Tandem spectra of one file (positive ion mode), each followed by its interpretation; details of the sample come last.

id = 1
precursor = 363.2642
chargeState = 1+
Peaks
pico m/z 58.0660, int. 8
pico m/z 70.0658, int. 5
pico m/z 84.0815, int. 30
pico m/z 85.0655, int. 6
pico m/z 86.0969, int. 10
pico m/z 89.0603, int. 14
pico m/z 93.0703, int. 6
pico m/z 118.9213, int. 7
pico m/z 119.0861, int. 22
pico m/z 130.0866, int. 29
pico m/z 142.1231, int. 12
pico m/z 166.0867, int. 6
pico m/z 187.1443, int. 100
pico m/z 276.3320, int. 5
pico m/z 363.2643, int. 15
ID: Formula only (level 4): C21H34N2O3, [M+H]+. Eluted at 177 s.
Assigned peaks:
  363.2643: precursor
  187.1443: C9H19N2O2+
  166.0867: C9H12NO2+
  142.1231: C8H16NO+
  130.0866: C6H12NO2+
  119.0861: C9H11+
  93.0703: C7H9+
  86.0969: C5H12N+
  85.0655: C5H9O+
  84.0815: C5H10N+
  70.0658: C4H8N+
  58.0660: C3H8N+

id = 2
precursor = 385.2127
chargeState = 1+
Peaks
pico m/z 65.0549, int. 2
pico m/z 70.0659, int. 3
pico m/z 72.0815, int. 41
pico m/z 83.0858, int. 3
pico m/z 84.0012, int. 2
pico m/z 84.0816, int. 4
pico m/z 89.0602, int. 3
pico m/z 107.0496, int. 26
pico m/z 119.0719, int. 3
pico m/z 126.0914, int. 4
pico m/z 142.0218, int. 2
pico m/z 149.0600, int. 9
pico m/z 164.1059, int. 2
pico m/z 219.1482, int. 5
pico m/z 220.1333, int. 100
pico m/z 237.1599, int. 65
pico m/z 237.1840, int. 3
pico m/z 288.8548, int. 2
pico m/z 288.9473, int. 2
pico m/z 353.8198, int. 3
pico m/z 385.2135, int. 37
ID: The ion is C22H29N2O4+. Estimated probability 0.92. Eluted at 179 s.
Assigned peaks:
  385.2135: precursor
  237.1599: C13H21N2O2+
  220.1333: C13H18NO2+
  149.0600: C9H9O2+
  126.0914: C7H12NO+
  107.0496: C7H7O+
  84.0816: C5H10N+
  72.0815: C4H10N+

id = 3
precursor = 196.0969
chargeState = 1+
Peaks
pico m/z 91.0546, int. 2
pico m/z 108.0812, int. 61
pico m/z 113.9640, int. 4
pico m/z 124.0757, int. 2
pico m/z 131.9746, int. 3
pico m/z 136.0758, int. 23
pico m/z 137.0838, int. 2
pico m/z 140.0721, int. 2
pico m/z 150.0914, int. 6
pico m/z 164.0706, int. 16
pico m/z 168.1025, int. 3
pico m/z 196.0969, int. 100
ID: The ion is C10H14NO3+. Estimated probability 0.98. Eluted at 179 s.
Assigned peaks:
  196.0969: precursor
  168.1025: C9H14NO2+ (CO lost)
  164.0706: C9H10NO2+ (CH4O lost)
  150.0914: C9H12NO+ (CH2O2 lost)
  136.0758: C8H10NO+ (C2H4O2 lost)
  108.0812: C7H10N+ (C3H4O3 lost)

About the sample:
Sample origin: Homo sapiens
Acquired on: Q Exactive
Sample metadata: time: visit T3; extract: methanol-water (1:1); method: C18 reverse phase, ESI positive, Q Exactive; clinical group: rheumatoid arthritis; treatment: anti-inflammatory diet; material: feces
Title: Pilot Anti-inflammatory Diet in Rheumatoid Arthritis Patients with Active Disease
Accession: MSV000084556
